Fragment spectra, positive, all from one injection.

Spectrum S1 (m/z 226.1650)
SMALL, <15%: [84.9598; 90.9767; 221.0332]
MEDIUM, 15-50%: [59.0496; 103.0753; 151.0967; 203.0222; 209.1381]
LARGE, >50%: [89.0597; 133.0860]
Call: C9H24NO5+; most likely C9H20O5 as [M+NH4]+. No structure assigned. Likely class: Organooxygen compounds. Estimated probability 0.98. Retention time: 0.9 min.
Chance of each structure for C9H20O5 [M+NH4]+: COCCOCCOCCOCCO: 45%; 3-[2-[2-(2-hydroxyethoxy)ethoxy]ethoxy]propan-1-ol, OCCCOCCOCCOCCO (in silico): 5%; 1-[2-[2-(2-hydroxyethoxy)ethoxy]ethoxy]propan-2-ol, CC(O)COCCOCCOCCO (in silico): 3%; something else: 47%
Peak formulas, by exact mass: 209.1381 = C9H21O5+ (NH3 lost); 151.0967 = C6H15O4+ (C3H9NO lost); 133.0860 = C6H13O3+ (C3H11NO2 lost); 103.0753 = C5H11O2+; 89.0597 = C4H9O2+; 59.0496 = C3H7O+

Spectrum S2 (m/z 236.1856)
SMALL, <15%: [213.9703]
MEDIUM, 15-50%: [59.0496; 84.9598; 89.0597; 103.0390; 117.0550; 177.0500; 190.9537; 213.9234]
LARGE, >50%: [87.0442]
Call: Ion formula C11H26NO4+; adduct and structure open. Estimated probability 0.92. Retention time: 1.6 min.
Peak formulas, by exact mass: 117.0550 = C5H9O3+; 103.0390 = C4H7O3+; 89.0597 = C4H9O2+; 87.0442 = C4H7O2+; 59.0496 = C3H7O+

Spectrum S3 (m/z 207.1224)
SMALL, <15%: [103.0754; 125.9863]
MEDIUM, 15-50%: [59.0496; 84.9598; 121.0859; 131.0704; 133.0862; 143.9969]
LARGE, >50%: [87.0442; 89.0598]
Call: C9H19O5+; most likely C9H18O5 as [M+H]+. No structure assigned. Estimated probability 0.95. Retention time: 1.7 min.
Peak formulas, by exact mass: 133.0862 = C6H13O3+ (C3H6O2 lost); 131.0704 = C6H11O3+ (C3H8O2 lost); 121.0859 = C5H13O3+ (C4H6O2 lost); 103.0754 = C5H11O2+; 89.0598 = C4H9O2+; 87.0442 = C4H7O2+; 59.0496 = C3H7O+

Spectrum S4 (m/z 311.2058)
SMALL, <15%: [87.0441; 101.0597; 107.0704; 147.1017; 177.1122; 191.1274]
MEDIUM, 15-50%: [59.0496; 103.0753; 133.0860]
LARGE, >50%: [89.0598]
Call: C14H31O7+; most likely C14H30O7 as [M+H]+. No structure assigned. Likely class: Organooxygen compounds. Estimated probability 0.99. Retention time: 1.9 min.
Chance of each structure for C14H30O7 [M+H]+: CC(O)COC(C)COCCOCCOCCOCCO (in silico): 8%; CC(CO)OCC(C)OCCOCCOCCOCCO (in silico): 7%; CC(O)COCCOCCOCCOCCOCC(C)O (in silico): 3%; something else: 82%
Peak formulas, by exact mass: 147.1017 = C7H15O3+; 133.0860 = C6H13O3+; 103.0753 = C5H11O2+; 89.0598 = C4H9O2+; 87.0441 = C4H7O2+; 59.0496 = C3H7O+

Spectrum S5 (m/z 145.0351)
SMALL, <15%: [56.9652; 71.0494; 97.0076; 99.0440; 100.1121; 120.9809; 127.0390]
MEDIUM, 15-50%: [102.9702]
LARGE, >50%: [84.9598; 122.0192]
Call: Not annotated. Retention time: 1.0 min.

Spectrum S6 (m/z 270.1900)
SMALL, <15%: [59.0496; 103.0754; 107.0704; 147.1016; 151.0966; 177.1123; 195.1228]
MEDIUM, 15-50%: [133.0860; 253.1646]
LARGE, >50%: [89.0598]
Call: C11H28NO6+; most likely C11H24O6 as [M+NH4]+. No structure assigned. Likely class: Organooxygen compounds. Estimated probability 0.99. Retention time: 1.5 min.
Chance of each structure for C11H24O6 [M+NH4]+: CC(CO)OCCOCCOCCOCCO (in silico): 10%; CC(O)COCCOCCOCCOCCO: 10%; 2,5,8,11,14-Pentaoxahexadecan-16-ol, COCCOCCOCCOCCOCCO: 7%; something else: 73%
Peak formulas, by exact mass: 253.1646 = C11H25O6+ (NH3 lost); 195.1228 = C8H19O5+ (C3H9NO lost); 177.1123 = C8H17O4+ (C3H11NO2 lost); 151.0966 = C6H15O4+; 147.1016 = C7H15O3+; 133.0860 = C6H13O3+; 103.0754 = C5H11O2+; 89.0598 = C4H9O2+; 59.0496 = C3H7O+

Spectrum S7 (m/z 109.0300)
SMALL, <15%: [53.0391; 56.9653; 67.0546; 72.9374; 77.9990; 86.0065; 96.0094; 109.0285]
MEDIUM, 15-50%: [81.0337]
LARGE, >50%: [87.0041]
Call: No confident match or formula. Retention time: 1.1 min.

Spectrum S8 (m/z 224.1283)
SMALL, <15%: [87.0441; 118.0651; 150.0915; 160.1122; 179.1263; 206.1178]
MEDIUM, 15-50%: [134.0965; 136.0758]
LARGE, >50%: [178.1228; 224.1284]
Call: Ion formula C12H18NO3+; adduct and structure open. Estimated probability 0.97. Retention time: 1.2 min.
Peak formulas, by exact mass: 224.1284 = C12H18NO3+ (precursor); 206.1178 = C12H16NO2+ (H2O lost); 178.1228 = C11H16NO+ (CH2O2 lost); 160.1122 = C11H14N+ (CH2O2 + H2O lost); 150.0915 = C9H12NO+ (C3H6O2 lost); 136.0758 = C8H10NO+ (C4H8O2 lost); 134.0965 = C9H12N+ (C3H6O3 lost); 118.0651 = C8H8N+; 87.0441 = C4H7O2+

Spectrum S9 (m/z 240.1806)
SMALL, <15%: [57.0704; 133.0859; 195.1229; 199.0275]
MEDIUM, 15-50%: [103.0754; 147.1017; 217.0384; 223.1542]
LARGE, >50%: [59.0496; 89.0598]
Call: Tetraglyme, COCCOCCOCCOCCOC; C10H22O5, [M+NH4]+. No standard was run. Likely class: Organooxygen compounds. Estimated probability 0.90. Retention time: 1.6 min.
Chance of each structure for C10H22O5 [M+NH4]+: Tetraglyme, COCCOCCOCCOCCOC: 90%; something else: 10%
Peak formulas, by exact mass: 223.1542 = C10H23O5+ (NH3 lost); 195.1229 = C8H19O5+ (C2H7N lost); 147.1017 = C7H15O3+ from *CCOCCOCCOC; 103.0754 = C5H11O2+ from *CCOCCOC; 89.0598 = C4H9O2+ from *COCCOC; 59.0496 = C3H7O+; 57.0704 = C4H9+

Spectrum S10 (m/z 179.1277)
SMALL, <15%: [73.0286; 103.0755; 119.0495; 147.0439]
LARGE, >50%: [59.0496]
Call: C8H19O4+; most likely C8H18O4 as [M+H]+. No structure assigned. Likely class: Organooxygen compounds. Estimated probability 1.00. Retention time: 1.0 min.
Chance of each structure for C8H18O4 [M+H]+: 2-(2-(2-ethoxyethoxy)ethoxy)ethanol, COCCOCCOCCOC: 30%; 1-[2-(2-hydroxypropoxy)ethoxy]propan-2-ol, CC(O)COCCOCC(C)O: 4%; something else: 66%
Peak formulas, by exact mass: 103.0755 = C5H11O2+ (C3H8O2 lost); 73.0286 = C3H5O2+; 59.0496 = C3H7O+

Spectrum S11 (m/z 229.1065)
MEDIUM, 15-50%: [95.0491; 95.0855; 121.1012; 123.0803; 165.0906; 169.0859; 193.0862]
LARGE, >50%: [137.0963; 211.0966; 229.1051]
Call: Unassigned. Retention time: 1.7 min.

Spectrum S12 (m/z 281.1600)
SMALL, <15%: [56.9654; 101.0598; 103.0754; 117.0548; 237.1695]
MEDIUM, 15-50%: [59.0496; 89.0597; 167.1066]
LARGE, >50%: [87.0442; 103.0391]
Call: C12H25O7+; most likely C12H24O7 as [M+H]+. No structure assigned. Likely class: Carboxylic acids and derivatives. Estimated probability 0.94. Retention time: 1.8 min.
Chance of each structure for C12H24O7 [M+H]+: COCCOCCOCCOCCOCC(=O)OC: 21%; COCCOCCOCCOCC(=O)OCCOC (in silico): 6%; something else: 73%
Peak formulas, by exact mass: 237.1695 = C11H25O5+ (CO2 lost); 167.1066 = C10H15O2+; 117.0548 = C5H9O3+; 103.0754 = C5H11O2+; 103.0391 = C4H7O3+; 101.0598 = C5H9O2+; 89.0597 = C4H9O2+; 87.0442 = C4H7O2+; 59.0496 = C3H7O+

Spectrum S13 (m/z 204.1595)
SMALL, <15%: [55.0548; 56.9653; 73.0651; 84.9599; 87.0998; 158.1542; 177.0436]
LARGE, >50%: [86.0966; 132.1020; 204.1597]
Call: C10H22NO3+; most likely C10H21NO3 as [M+H]+. No structure assigned. Likely class: Carboxylic acids and derivatives. Estimated probability 0.98. Retention time: 0.4 min.
Chance of each structure for C10H21NO3 [M+H]+: CC(C)CC(NC(C)(C)CO)C(=O)O (in silico): 15%; something else: 85%
Peak formulas, by exact mass: 204.1597 = C10H22NO3+ (precursor); 158.1542 = C9H20NO+ (CH2O2 lost); 132.1020 = C6H14NO2+ (C4H8O lost); 86.0966 = C5H12N+; 73.0651 = C4H9O+

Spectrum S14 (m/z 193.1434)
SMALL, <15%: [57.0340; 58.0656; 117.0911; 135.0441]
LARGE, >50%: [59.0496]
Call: C9H21O4+; most likely C9H20O4 as [M+H]+. No structure assigned. Likely class: Organooxygen compounds. Estimated probability 0.99. Retention time: 1.7 min.
Chance of each structure for C9H20O4 [M+H]+: 2-[2-(2-hydroxypropoxy)propoxy]propan-1-ol, CC(O)COC(C)COC(C)CO: 34%; 3-[3-(3-hydroxypropoxy)propoxy]propan-1-ol, OCCCOCCCOCCCO: 28%; 1-[2-(2-hydroxypropoxy)propoxy]propan-2-ol, CC(O)COCC(C)OCC(C)O: 5%; something else: 33%
Peak formulas, by exact mass: 59.0496 = C3H7O+; 57.0340 = C3H5O+

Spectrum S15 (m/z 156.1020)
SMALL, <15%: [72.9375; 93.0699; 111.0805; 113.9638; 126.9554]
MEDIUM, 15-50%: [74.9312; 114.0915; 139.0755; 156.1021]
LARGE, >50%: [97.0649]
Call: Ion formula C8H14NO2+; adduct and structure open. Estimated probability 1.00. Retention time: 1.1 min.
Peak formulas, by exact mass: 156.1021 = C8H14NO2+ (precursor); 139.0755 = C8H11O2+ (NH3 lost); 114.0915 = C6H12NO+ (C2H2O lost); 111.0805 = C7H11O+ (CH3NO lost); 97.0649 = C6H9O+ (C2H5NO lost); 93.0699 = C7H9+ (CH5NO2 lost)

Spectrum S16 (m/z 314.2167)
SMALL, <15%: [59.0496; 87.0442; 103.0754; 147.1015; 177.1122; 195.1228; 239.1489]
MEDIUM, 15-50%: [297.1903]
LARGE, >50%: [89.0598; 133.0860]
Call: C13H32NO7+; most likely C13H28O7 as [M+NH4]+. No structure assigned. Likely class: Organooxygen compounds. Estimated probability 1.00. Retention time: 1.7 min.
Chance of each structure for C13H28O7 [M+NH4]+: hexaethylene glycol monomethyl ether, COCCOCCOCCOCCOCCOCCO: 30%; OCCCOCCOCCOCCOCCOCCO: 25%; CC(O)COCCOCCOCCOCCOCCO: 7%; something else: 38%
Peak formulas, by exact mass: 297.1903 = C13H29O7+ (NH3 lost); 239.1489 = C10H23O6+ (C3H9NO lost); 195.1228 = C8H19O5+; 147.1015 = C7H15O3+; 133.0860 = C6H13O3+; 103.0754 = C5H11O2+; 89.0598 = C4H9O2+; 87.0442 = C4H7O2+; 59.0496 = C3H7O+

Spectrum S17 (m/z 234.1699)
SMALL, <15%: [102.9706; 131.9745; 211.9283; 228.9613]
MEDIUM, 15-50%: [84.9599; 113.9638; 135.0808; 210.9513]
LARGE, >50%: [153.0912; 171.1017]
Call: C11H24NO4+; most likely C11H20O4 as [M+NH4]+. No structure assigned. Estimated probability 0.99. Retention time: 1.4 min.
Peak formulas, by exact mass: 171.1017 = C9H15O3+ (C2H9NO lost); 153.0912 = C9H13O2+ (C2H11NO2 lost); 135.0808 = C9H11O+ (C2H13NO3 lost)

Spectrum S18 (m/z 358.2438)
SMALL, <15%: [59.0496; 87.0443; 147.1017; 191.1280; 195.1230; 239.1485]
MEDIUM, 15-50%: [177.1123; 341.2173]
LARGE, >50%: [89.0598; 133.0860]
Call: C15H36NO8+; most likely C15H32O8 as [M+NH4]+. No structure assigned. Likely class: Organooxygen compounds. Estimated probability 1.00. Retention time: 1.9 min.
Chance of each structure for C15H32O8 [M+NH4]+: COCCOCCOCCOCCOCCOCCOCCO: 30%; OCCCOCCOCCOCCOCCOCCOCCO: 19%; CC(O)COCCOCCOCCOCCOCCOCCO: 17%; CC(CO)OCCOCCOCCOCCOCCOCCO (in silico): 3%; something else: 31%
Peak formulas, by exact mass: 341.2173 = C15H33O8+ (NH3 lost); 239.1485 = C10H23O6+; 191.1280 = C9H19O4+; 177.1123 = C8H17O4+; 147.1017 = C7H15O3+; 133.0860 = C6H13O3+; 89.0598 = C4H9O2+; 87.0443 = C4H7O2+; 59.0496 = C3H7O+

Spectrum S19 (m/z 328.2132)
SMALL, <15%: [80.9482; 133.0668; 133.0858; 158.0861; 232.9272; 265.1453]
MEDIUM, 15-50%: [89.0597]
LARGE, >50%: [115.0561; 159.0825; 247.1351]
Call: No confident match or formula. Retention time: 0.9 min.

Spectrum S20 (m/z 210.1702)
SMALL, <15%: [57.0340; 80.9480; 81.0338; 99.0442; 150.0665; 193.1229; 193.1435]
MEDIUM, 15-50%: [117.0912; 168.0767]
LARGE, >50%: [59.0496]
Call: C9H24NO4+; most likely C9H20O4 as [M+NH4]+. No structure assigned. Likely class: Organooxygen compounds. Estimated probability 0.93. Retention time: 1.7 min.
Chance of each structure for C9H20O4 [M+NH4]+: 2-[2-(2-hydroxypropoxy)propoxy]propan-1-ol, CC(O)COC(C)COC(C)CO: 20%; something else: 80%
Peak formulas, by exact mass: 193.1435 = C9H21O4+ (NH3 lost); 117.0912 = C6H13O2+ (C3H11NO2 lost); 99.0442 = C5H7O2+; 81.0338 = C5H5O+; 59.0496 = C3H7O+; 57.0340 = C3H5O+

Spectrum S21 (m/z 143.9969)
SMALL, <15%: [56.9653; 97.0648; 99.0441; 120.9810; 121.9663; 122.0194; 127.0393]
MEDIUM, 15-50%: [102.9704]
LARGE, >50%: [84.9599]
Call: Not annotated. Retention time: 0.5 min.

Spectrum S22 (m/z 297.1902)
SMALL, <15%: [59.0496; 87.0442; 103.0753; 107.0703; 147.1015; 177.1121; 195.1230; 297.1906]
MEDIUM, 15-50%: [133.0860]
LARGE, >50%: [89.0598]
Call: Level 3: related to the [M+H]+ ion of Tetraethyleneglycol monobutyl ether, CCCCOCCOCCOCCOCCO, with +CH2O2 (+46.0055 Da). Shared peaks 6, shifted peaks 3. Ion C13H29O7+, neutral C13H28O7. The formula is firmer than the structure. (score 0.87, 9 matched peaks) Co-elutes with S16, which gives this ion as a fragment: possibly formed in the source. Retention time: 1.8 min.
Peak formulas, by exact mass: 297.1906 = C13H29O7+ (precursor); 195.1230 = C8H19O5+; 177.1121 = C8H17O4+; 147.1015 = C7H15O3+; 133.0860 = C6H13O3+; 107.0703 = C4H11O3+; 103.0753 = C5H11O2+; 89.0598 = C4H9O2+; 87.0442 = C4H7O2+; 59.0496 = C3H7O+

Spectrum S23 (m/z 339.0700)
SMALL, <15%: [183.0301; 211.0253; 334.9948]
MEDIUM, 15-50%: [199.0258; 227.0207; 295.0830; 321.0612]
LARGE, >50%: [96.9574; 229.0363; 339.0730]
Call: No confident match or formula. Retention time: 0.7 min.

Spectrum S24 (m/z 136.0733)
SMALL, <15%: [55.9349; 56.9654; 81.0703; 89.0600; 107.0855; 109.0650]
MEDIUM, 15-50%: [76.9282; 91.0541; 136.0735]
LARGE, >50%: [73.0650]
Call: Ion formula C6H11NNaO+; adduct and structure open. Another ion of the same compound would help confirm this. Estimated probability 0.98. Retention time: 0.9 min.
Peak formulas, by exact mass: 136.0735 = C6H11NNaO+ (precursor); 73.0650 = C4H9O+ (C2H2NNa lost)

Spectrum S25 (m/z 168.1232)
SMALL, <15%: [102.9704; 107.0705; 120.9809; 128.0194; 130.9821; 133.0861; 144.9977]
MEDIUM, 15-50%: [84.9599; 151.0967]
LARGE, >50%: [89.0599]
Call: C6H18NO4+; most likely C6H14O4 as [M+NH4]+. No structure assigned. Likely class: Organooxygen compounds. Estimated probability 0.98. Retention time: 0.4 min.
Chance of each structure for C6H14O4 [M+NH4]+: Triethylene glycol, OCCOCCOCCO: 55%; something else: 45%
Peak formulas, by exact mass: 151.0967 = C6H15O4+ (NH3 lost); 133.0861 = C6H13O3+ (H2O + NH3 lost); 107.0705 = C4H11O3+ (C2H7NO lost); 89.0599 = C4H9O2+ (C2H9NO2 lost)

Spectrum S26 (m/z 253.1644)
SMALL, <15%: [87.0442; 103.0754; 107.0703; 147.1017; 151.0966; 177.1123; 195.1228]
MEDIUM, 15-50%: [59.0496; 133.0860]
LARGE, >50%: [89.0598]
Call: Ion formula C11H25O6+; adduct and structure open. Likely class: Organooxygen compounds. Estimated probability 1.00. Retention time: 1.5 min.
Peak formulas, by exact mass: 177.1123 = C8H17O4+ (C3H8O2 lost); 151.0966 = C6H15O4+; 133.0860 = C6H13O3+; 103.0754 = C5H11O2+; 89.0598 = C4H9O2+; 59.0496 = C3H7O+

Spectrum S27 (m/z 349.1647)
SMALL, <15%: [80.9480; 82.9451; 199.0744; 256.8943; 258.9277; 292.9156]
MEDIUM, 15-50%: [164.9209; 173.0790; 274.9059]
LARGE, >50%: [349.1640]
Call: No annotation. Retention time: 0.4 min.

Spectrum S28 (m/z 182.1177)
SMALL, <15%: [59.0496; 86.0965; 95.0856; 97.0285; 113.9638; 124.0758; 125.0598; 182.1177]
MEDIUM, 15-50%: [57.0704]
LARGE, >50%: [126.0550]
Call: Ion formula C10H16NO2+; adduct and structure open. Estimated probability 1.00. Retention time: 1.9 min.
Peak formulas, by exact mass: 182.1177 = C10H16NO2+ (precursor); 126.0550 = C6H8NO2+ (C4H8 lost); 124.0758 = C7H10NO+ (C3H6O lost); 97.0285 = C5H5O2+ (C5H11N lost); 86.0965 = C5H12N+ (C5H4O2 lost); 59.0496 = C3H7O+; 57.0704 = C4H9+

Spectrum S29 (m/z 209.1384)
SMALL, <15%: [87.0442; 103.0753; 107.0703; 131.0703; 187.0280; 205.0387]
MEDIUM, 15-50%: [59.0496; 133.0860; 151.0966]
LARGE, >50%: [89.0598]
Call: C9H21O5+; most likely C9H20O5 as [M+H]+. No structure assigned. Likely class: Organooxygen compounds. Estimated probability 0.99. Retention time: 0.8 min.
Chance of each structure for C9H20O5 [M+H]+: 2-[2-[2-(2-hydroxyethoxy)ethoxy]ethoxy]propan-1-ol, CC(CO)OCCOCCOCCO (in silico): 16%; COCCOCCOCCOCCO: 6%; something else: 78%
Peak formulas, by exact mass: 151.0966 = C6H15O4+ (C3H6O lost); 133.0860 = C6H13O3+ (C3H8O2 lost); 107.0703 = C4H11O3+; 103.0753 = C5H11O2+; 89.0598 = C4H9O2+; 87.0442 = C4H7O2+; 59.0496 = C3H7O+

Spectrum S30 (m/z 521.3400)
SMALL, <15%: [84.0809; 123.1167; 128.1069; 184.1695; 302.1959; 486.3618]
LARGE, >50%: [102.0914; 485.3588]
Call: Unassigned. Retention time: 1.6 min.

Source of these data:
Source given for the study: environmental samples
Mass spectrometer: Q Exactive
Preparation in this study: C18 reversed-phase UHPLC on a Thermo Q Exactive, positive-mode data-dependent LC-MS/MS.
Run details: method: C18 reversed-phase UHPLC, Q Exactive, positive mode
Dataset: EMP 500 Metabolomics
Repository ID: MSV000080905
